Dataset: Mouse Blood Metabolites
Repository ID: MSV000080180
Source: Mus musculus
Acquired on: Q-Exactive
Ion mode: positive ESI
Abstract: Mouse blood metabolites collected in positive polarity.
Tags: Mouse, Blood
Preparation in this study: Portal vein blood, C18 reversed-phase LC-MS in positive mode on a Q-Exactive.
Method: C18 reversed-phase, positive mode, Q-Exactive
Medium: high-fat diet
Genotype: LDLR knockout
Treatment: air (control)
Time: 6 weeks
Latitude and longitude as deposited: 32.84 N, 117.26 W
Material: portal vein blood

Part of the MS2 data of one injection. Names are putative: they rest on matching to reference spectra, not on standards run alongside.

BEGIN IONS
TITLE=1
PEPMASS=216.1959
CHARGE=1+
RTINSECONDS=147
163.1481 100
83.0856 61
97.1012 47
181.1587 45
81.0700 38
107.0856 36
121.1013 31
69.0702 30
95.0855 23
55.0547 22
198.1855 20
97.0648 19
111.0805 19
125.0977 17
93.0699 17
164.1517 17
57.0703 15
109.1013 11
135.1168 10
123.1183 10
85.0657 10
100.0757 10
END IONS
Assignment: Composition C12H26NO2+; not identified further. Class: Fatty Acyls.
Peaks: 55.0547 = C4H7+ | 57.0703 = C4H9+ | 69.0702 = C5H9+ | 81.0700 = C6H9+ | 83.0856 = C6H11+ | 85.0657 = C5H9O+ | 93.0699 = C7H9+ | 95.0855 = C7H11+ | 97.0648 = C6H9O+ | 97.1012 = C7H13+ | 100.0757 = C5H10NO+ | 107.0856 = C8H11+ | 109.1013 = C8H13+ | 111.0805 = C7H11O+ | 121.1013 = C9H13+ (loss of C3H13NO2) | 135.1168 = C10H15+ (loss of C2H11NO2) | 163.1481 = C12H19+ (loss of 2 H2O + NH3) | 181.1587 = C12H21O+ (loss of H2O + NH3) | 198.1855 = C12H24NO+ (loss of H2O)

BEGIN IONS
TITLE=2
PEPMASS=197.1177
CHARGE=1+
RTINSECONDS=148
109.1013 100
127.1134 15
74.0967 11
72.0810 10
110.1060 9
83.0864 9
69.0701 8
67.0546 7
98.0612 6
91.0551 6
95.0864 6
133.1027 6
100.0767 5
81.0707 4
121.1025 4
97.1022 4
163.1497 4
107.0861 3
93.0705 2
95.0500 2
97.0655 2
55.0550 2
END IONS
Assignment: Composition C11H17O3+; not identified further.
Peaks: 67.0546 = C5H7+ | 69.0701 = C5H9+ | 81.0707 = C6H9+ | 83.0864 = C6H11+ | 91.0551 = C7H7+ | 95.0864 = C7H11+ | 109.1013 = C8H13+ (loss of C3H4O3)

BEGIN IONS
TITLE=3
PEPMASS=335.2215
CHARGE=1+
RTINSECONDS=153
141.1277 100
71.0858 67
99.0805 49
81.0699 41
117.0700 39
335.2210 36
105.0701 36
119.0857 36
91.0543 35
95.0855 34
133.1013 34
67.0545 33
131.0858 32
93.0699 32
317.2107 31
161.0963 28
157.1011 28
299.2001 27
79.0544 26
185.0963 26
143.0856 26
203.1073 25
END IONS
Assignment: Composition C20H31O4+; not identified further.
Peaks: 67.0545 = C5H7+ | 71.0858 = C5H11+ | 79.0544 = C6H7+ | 81.0699 = C6H9+ | 91.0543 = C7H7+ | 93.0699 = C7H9+ | 95.0855 = C7H11+ | 99.0805 = C6H11O+ | 105.0701 = C8H9+ | 117.0700 = C9H9+ | 119.0857 = C9H11+ | 131.0858 = C10H11+ | 133.1013 = C10H13+ | 141.1277 = C9H17O+ | 143.0856 = C11H11+ | 157.1011 = C12H13+ | 161.0963 = C11H13O+ | 203.1073 = C13H15O2+ | 299.2001 = C20H27O2+ (loss of 2 H2O) | 317.2107 = C20H29O3+ (loss of H2O) | 335.2210 = precursor

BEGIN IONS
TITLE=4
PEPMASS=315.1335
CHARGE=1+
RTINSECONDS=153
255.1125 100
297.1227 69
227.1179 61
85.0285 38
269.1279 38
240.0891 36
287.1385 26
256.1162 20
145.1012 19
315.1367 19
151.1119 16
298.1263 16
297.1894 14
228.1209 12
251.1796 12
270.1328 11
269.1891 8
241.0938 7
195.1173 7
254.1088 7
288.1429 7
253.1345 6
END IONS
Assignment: C17H19N2O4+; most likely C17H18N2O4 as [M+H]+. No structure assigned.
Peaks: 85.0285 = C4H5O2+ | 145.1012 = C11H13+ | 151.1119 = C10H15O+ | 195.1173 = C15H15+ | 227.1179 = C14H15N2O+ (loss of C3H4O3) | 240.0891 = C14H12N2O2+• | 253.1345 = C16H17N2O+ (loss of CH2O3) | 255.1125 = C15H15N2O2+ (loss of C2H4O2) | 269.1279 = C16H17N2O2+ (loss of CH2O2) | 287.1385 = C16H19N2O3+ (loss of CO) | 297.1227 = C17H17N2O3+ (loss of H2O) | 315.1367 = precursor

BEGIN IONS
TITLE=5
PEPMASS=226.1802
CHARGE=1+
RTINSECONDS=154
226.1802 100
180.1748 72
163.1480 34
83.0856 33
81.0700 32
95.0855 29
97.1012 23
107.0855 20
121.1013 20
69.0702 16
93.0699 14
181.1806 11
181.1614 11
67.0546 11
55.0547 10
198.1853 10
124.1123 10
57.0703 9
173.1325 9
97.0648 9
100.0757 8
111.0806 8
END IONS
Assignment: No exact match. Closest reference: FA 13:1;O2 ([M+H-H2O]+ 227.1642), shifted by -0.9840 (+HN -O). Ion formula C13H24NO2+. Suggests O replaced by NH (such as acid to amide). Treat the relationship as a lead only.
Peaks: 55.0547 = C4H7+ | 57.0703 = C4H9+ | 67.0546 = C5H7+ | 69.0702 = C5H9+ | 81.0700 = C6H9+ | 83.0856 = C6H11+ | 93.0699 = C7H9+ | 95.0855 = C7H11+ | 97.0648 = C6H9O+ | 97.1012 = C7H13+ | 100.0757 = C5H10NO+ | 107.0855 = C8H11+ | 111.0806 = C7H11O+ | 121.1013 = C9H13+ | 124.1123 = C8H14N+ | 163.1480 = C12H19+ (loss of CH5NO2) | 180.1748 = C12H22N+ (loss of CH2O2) | 226.1802 = precursor

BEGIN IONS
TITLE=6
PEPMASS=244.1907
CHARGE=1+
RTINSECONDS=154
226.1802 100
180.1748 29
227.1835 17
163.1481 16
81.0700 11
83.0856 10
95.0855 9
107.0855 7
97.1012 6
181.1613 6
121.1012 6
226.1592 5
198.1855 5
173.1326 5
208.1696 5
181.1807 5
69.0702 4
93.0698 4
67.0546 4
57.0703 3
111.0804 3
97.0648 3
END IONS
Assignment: C13H26NO3+; most likely C13H25NO3 as [M+H]+. No structure assigned. Class: Fatty Acyls.
Structure candidates for C13H25NO3 [M+H]+, most likely first: 0.21 13-amino-13-oxotridecanoic acid, NC(=O)CCCCCCCCCCCC(=O)O (in silico) | 0.79 none of these
Peaks: 69.0702 = C5H9+ | 81.0700 = C6H9+ | 83.0856 = C6H11+ | 95.0855 = C7H11+ | 97.1012 = C7H13+ | 107.0855 = C8H11+ | 121.1012 = C9H13+ | 163.1481 = C12H19+ (loss of CH7NO3) | 173.1326 = C13H17+ (loss of H9NO3) | 180.1748 = C12H22N+ (loss of CH2O2 + H2O) | 198.1855 = C12H24NO+ (loss of CH2O2) | 208.1696 = C13H22NO+ (loss of 2 H2O) | 226.1802 = C13H24NO2+ (loss of H2O)

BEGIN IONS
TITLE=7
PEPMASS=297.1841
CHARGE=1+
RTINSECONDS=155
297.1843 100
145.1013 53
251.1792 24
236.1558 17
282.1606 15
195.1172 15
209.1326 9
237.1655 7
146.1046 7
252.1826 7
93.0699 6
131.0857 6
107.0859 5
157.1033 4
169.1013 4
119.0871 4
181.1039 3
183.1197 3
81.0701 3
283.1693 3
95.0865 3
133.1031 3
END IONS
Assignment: Composition C20H25O2+; not identified further. Class: Prenol lipids.
Peaks: 81.0701 = C6H9+ | 93.0699 = C7H9+ | 95.0865 = C7H11+ | 107.0859 = C8H11+ | 131.0857 = C10H11+ | 145.1013 = C11H13+ | 169.1013 = C13H13+ | 195.1172 = C15H15+ | 209.1326 = C16H17+ (loss of C4H8O2) | 236.1558 = C18H20+• | 237.1655 = C18H21+ (loss of C2H4O2) | 251.1792 = C19H23+ (loss of CH2O2) | 282.1606 = C19H22O2+• | 283.1693 = C19H23O2+ (loss of CH2) | 297.1843 = precursor

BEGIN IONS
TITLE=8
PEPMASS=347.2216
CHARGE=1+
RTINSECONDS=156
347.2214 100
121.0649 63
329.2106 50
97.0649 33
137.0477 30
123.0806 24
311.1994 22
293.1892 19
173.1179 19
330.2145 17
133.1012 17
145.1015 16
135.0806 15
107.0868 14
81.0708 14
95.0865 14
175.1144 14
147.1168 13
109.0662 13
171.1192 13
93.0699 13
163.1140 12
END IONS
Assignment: Formula C21H30O4, ion [M+H]+. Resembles Corticosterone (CC12CCC(=O)C=C1CCC1C2C(O)CC2(C)C(C(=O)CO)CCC12) but not peak for peak; possibly an isomer. (Steroids and steroid derivatives).
Peaks: 81.0708 = C6H9+ | 93.0699 = C7H9+ | 95.0865 = C7H11+ | 97.0649 = C6H9O+ | 121.0649 = C8H9O+ | 123.0806 = C8H11O+ | 133.1012 = C10H13+ | 135.0806 = C9H11O+ | 145.1015 = C11H13+ | 147.1168 = C11H15+ | 293.1892 = C21H25O+ (loss of 3 H2O) | 311.1994 = C21H27O2+ (loss of 2 H2O) | 329.2106 = C21H29O3+ (loss of H2O) | 347.2214 = precursor

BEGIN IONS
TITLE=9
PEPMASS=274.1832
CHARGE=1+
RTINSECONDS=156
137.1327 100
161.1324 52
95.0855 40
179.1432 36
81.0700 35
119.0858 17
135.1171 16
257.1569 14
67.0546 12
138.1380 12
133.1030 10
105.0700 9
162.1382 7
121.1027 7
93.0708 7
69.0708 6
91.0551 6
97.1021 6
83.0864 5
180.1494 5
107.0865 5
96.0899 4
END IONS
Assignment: Composition C14H28NO2S+; not identified further.
Peaks: 67.0546 = C5H7+ | 69.0708 = C5H9+ | 81.0700 = C6H9+ | 83.0864 = C6H11+ | 91.0551 = C7H7+ | 93.0708 = C7H9+ | 95.0855 = C7H11+ | 97.1021 = C7H13+ | 105.0700 = C8H9+ | 107.0865 = C8H11+ | 119.0858 = C9H11+ | 135.1171 = C10H15+ | 137.1327 = C10H17+ | 161.1324 = C12H17+ | 179.1432 = C12H19O+ (loss of C2H9NOS) | 257.1569 = C14H25O2S+ (loss of NH3)

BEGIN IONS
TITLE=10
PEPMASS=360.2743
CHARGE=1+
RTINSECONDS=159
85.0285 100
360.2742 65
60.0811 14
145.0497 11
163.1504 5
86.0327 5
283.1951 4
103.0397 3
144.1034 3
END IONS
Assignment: Lipid: CAR 12:0;O (C19H37NO5, [M+H]+). Only the carbons, unsaturation and extra oxygens of the chain are known.
Peaks: 60.0811 = C3H10N+ | 85.0285 = C4H5O2+ | 145.0497 = C6H9O4+ | 360.2742 = precursor

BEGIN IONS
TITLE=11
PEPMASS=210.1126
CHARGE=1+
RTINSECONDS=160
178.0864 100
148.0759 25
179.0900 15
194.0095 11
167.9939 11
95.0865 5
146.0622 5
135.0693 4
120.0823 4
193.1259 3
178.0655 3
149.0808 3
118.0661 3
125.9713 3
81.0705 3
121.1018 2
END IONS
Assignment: C11H16NO3+; most likely C11H15NO3 as [M+H]+. No structure assigned.
Peaks: 95.0865 = C7H11+ | 148.0759 = C9H10NO+ (loss of C2H6O2) | 178.0864 = C10H12NO2+ (loss of CH4O)

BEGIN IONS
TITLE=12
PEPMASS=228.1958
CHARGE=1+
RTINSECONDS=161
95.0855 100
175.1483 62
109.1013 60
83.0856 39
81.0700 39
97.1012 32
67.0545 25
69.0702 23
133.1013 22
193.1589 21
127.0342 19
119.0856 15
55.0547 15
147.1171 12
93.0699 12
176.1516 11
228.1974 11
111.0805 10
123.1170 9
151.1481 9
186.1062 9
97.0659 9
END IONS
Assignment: Composition C13H26NO2+; not identified further. Class: Fatty Acyls.
Peaks: 55.0547 = C4H7+ | 67.0545 = C5H7+ | 69.0702 = C5H9+ | 81.0700 = C6H9+ | 83.0856 = C6H11+ | 93.0699 = C7H9+ | 95.0855 = C7H11+ | 97.1012 = C7H13+ | 109.1013 = C8H13+ | 111.0805 = C7H11O+ | 119.0856 = C9H11+ | 123.1170 = C9H15+ | 133.1013 = C10H13+ (loss of C3H13NO2) | 147.1171 = C11H15+ (loss of C2H11NO2) | 151.1481 = C11H19+ (loss of C2H7NO2) | 175.1483 = C13H19+ (loss of 2 H2O + NH3) | 193.1589 = C13H21O+ (loss of H2O + NH3) | 228.1974 = precursor

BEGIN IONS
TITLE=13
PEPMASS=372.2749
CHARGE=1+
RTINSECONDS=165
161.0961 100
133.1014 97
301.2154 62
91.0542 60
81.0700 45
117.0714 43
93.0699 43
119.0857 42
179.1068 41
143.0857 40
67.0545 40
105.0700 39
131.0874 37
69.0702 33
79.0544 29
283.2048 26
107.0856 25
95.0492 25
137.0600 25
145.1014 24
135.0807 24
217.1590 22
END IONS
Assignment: C20H38NO5+; most likely C20H34O5 as [M+NH4]+. No structure assigned.
Peaks: 67.0545 = C5H7+ | 69.0702 = C5H9+ | 79.0544 = C6H7+ | 81.0700 = C6H9+ | 91.0542 = C7H7+ | 93.0699 = C7H9+ | 95.0492 = C6H7O+ | 105.0700 = C8H9+ | 107.0856 = C8H11+ | 119.0857 = C9H11+ | 133.1014 = C10H13+ | 135.0807 = C9H11O+ | 137.0600 = C8H9O2+ | 143.0857 = C11H11+ | 145.1014 = C11H13+ | 161.0961 = C11H13O+ | 179.1068 = C11H15O2+ | 283.2048 = C20H27O+ (loss of H11NO4) | 301.2154 = C20H29O2+ (loss of H9NO3)

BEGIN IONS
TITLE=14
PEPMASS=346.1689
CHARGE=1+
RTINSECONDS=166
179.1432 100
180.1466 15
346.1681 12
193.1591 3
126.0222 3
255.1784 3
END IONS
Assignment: Composition C16H28NO5S+; not identified further.
Peaks: 179.1432 = C12H19O+ | 346.1681 = precursor

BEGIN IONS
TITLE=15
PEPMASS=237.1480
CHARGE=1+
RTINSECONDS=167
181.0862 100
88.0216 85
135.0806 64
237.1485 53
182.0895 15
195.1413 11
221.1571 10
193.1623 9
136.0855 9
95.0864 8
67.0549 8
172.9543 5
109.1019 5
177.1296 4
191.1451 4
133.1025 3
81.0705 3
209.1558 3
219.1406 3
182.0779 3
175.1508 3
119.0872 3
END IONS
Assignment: Composition C14H21O3+; not identified further.
Peaks: 67.0549 = C5H7+ | 95.0864 = C7H11+ | 109.1019 = C8H13+ | 135.0806 = C9H11O+ | 181.0862 = C10H13O3+ (loss of C4H8) | 237.1485 = precursor

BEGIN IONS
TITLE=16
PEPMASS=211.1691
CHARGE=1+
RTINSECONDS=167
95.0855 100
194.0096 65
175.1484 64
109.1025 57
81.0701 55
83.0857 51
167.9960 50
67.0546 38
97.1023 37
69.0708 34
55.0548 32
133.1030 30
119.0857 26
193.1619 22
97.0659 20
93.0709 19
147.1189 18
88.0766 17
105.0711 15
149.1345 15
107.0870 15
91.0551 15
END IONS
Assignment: Composition C13H23O2+; not identified further. This ion alone may not settle the call.
Peaks: 55.0548 = C4H7+ | 67.0546 = C5H7+ | 69.0708 = C5H9+ | 81.0701 = C6H9+ | 83.0857 = C6H11+ | 91.0551 = C7H7+ | 93.0709 = C7H9+ | 95.0855 = C7H11+ | 97.0659 = C6H9O+ | 97.1023 = C7H13+ | 175.1484 = C13H19+ (loss of 2 H2O)

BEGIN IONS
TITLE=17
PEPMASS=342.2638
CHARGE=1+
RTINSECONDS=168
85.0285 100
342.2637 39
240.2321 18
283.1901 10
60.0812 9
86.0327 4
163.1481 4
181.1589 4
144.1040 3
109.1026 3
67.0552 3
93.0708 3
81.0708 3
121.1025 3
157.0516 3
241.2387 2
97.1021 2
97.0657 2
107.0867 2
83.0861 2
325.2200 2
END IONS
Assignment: Level 3: CAR 12:1 | C19H35NO4 | [M+H]+.
Peaks: 60.0812 = C3H10N+ | 85.0285 = C4H5O2+ | 240.2321 = C15H30NO+ | 283.1901 = C16H27O4+ (loss of C3H9N) | 342.2637 = precursor

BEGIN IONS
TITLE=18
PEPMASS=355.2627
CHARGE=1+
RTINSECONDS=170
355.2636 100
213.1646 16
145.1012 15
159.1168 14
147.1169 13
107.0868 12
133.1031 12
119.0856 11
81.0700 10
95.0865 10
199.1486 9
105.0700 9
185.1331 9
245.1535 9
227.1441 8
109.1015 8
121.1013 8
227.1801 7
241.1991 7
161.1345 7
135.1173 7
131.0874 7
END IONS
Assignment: Composition C24H35O2+; not identified further.
Peaks: 81.0700 = C6H9+ | 95.0865 = C7H11+ | 105.0700 = C8H9+ | 109.1015 = C8H13+ | 119.0856 = C9H11+ | 121.1013 = C9H13+ | 135.1173 = C10H15+ | 145.1012 = C11H13+ | 147.1169 = C11H15+ | 159.1168 = C12H15+ | 185.1331 = C14H17+ | 199.1486 = C15H19+ | 213.1646 = C16H21+ | 227.1441 = C16H19O+ | 227.1801 = C17H23+ | 245.1535 = C16H21O2+ | 355.2636 = precursor

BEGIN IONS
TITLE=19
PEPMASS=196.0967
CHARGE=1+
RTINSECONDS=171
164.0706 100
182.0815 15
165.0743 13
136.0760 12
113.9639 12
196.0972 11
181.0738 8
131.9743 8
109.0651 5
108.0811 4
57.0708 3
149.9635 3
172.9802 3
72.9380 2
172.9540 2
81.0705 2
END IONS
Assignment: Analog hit: methyl 4,6-dihydroxy-2,3-dimethylbenzoate | COC(=O)c1c(O)cc(O)c(C)c1C | [M+H]+ | delta -0.9840 | +HN -O. So [M+H]+ of C10H13NO3. Treat the relationship as a lead only.
Peaks: 81.0705 = C6H9+ | 108.0811 = C7H10N+ (loss of C3H4O3) | 109.0651 = C7H9O+ (loss of C3H5NO2) | 136.0760 = C8H10NO+ (loss of C2H4O2) | 164.0706 = C9H10NO2+ (loss of CH4O) | 196.0972 = precursor

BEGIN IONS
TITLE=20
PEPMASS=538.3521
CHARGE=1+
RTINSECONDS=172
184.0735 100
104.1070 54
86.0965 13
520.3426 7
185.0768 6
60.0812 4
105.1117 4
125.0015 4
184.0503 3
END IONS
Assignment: Lipid LPC 18:1;O (C26H52NO8P, [M+H]+); chains and positions are not fixed.
Peaks: 60.0812 = C3H10N+ | 86.0965 = C5H12N+ | 104.1070 = C5H14NO+ | 184.0735 = C5H15NO4P+ | 520.3426 = C26H51NO7P+ (loss of H2O)

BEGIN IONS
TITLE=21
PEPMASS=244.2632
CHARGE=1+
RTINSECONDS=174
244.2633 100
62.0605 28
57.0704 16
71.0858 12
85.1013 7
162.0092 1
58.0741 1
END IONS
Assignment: C15H34NO+; most likely C15H33NO as [M+H]+. No structure assigned.
Structure candidates for C15H33NO [M+H]+, most likely first: 0.16 2-(tridecan-2-ylamino)ethanol, CCCCCCCCCCCC(C)NCCO | 0.84 none of these
Peaks: 57.0704 = C4H9+ | 62.0605 = C2H8NO+ | 71.0858 = C5H11+ | 85.1013 = C6H13+ | 244.2633 = precursor

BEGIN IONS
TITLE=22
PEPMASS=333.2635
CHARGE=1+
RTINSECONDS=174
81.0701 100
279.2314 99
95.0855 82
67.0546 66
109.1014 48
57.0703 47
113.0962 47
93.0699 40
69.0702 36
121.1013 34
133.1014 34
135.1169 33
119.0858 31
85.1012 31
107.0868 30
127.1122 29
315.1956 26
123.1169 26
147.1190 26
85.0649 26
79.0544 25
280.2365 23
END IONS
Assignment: C18H37O5+; most likely C18H36O5 as [M+H]+. No structure assigned.
Structure candidates for C18H36O5 [M+H]+, most likely first: 0.05 CCCCCC(O)C(O)CC(O)CCCCCCCCC(=O)O (in silico) | 0.04 9,10,13-trihydroxystearic acid, CCCCCC(O)CCC(O)C(O)CCCCCCCC(=O)O | 0.03 9,12,13-trihydroxyoctadecanoic acid, CCCCCC(O)C(O)CCC(O)CCCCCCCC(=O)O (in silico) | 0.88 none of these
Peaks: 57.0703 = C4H9+ | 67.0546 = C5H7+ | 69.0702 = C5H9+ | 79.0544 = C6H7+ | 81.0701 = C6H9+ | 85.0649 = C5H9O+ | 85.1012 = C6H13+ | 93.0699 = C7H9+ | 95.0855 = C7H11+ | 109.1014 = C8H13+ | 113.0962 = C7H13O+ | 119.0858 = C9H11+ | 121.1013 = C9H13+ | 123.1169 = C9H15+ | 127.1122 = C8H15O+ | 133.1014 = C10H13+ | 135.1169 = C10H15+ | 279.2314 = C18H31O2+ (loss of 3 H2O)

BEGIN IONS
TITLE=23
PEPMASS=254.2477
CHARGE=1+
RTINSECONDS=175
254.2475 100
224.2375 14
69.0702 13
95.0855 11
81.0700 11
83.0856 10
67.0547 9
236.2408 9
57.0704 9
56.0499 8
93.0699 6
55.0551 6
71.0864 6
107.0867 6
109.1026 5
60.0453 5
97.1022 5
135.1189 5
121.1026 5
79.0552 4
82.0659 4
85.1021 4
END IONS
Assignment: Composition C16H32NO+; not identified further.
Peaks: 55.0551 = C4H7+ | 56.0499 = C3H6N+ | 57.0704 = C4H9+ | 60.0453 = C2H6NO+ | 67.0547 = C5H7+ | 69.0702 = C5H9+ | 71.0864 = C5H11+ | 79.0552 = C6H7+ | 81.0700 = C6H9+ | 82.0659 = C5H8N+ | 83.0856 = C6H11+ | 85.1021 = C6H13+ | 93.0699 = C7H9+ | 95.0855 = C7H11+ | 97.1022 = C7H13+ | 224.2375 = C15H30N+ (loss of CH2O) | 254.2475 = precursor

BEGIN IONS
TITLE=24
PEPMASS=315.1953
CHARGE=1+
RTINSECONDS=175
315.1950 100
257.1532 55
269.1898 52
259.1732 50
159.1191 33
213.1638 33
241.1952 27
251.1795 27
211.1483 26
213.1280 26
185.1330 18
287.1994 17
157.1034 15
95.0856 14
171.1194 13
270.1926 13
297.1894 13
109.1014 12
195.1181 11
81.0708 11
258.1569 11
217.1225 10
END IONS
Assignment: Composition C20H27O3+; not identified further.
Peaks: 81.0708 = C6H9+ | 95.0856 = C7H11+ | 109.1014 = C8H13+ | 185.1330 = C14H17+ | 195.1181 = C15H15+ | 211.1483 = C16H19+ | 213.1280 = C15H17O+ | 213.1638 = C16H21+ | 217.1225 = C14H17O2+ (loss of C6H10O) | 241.1952 = C18H25+ (loss of C2H2O3) | 251.1795 = C19H23+ (loss of CH2O2 + H2O) | 257.1532 = C17H21O2+ (loss of C3H6O) | 269.1898 = C19H25O+ (loss of CH2O2) | 287.1994 = C19H27O2+ (loss of CO) | 315.1950 = precursor

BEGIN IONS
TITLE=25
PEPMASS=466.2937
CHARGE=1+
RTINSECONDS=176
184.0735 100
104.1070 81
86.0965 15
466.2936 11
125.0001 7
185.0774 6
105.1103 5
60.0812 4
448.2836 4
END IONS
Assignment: Fragments are those of a lysophosphatidylcholine. Mass fits LPC 14:1, C22H44NO7P, as [M+H]+.
Peaks: 60.0812 = C3H10N+ | 86.0965 = C5H12N+ | 104.1070 = C5H14NO+ | 125.0001 = C2H6O4P+ | 184.0735 = C5H15NO4P+ | 448.2836 = C22H43NO6P+ (loss of H2O) | 466.2936 = precursor
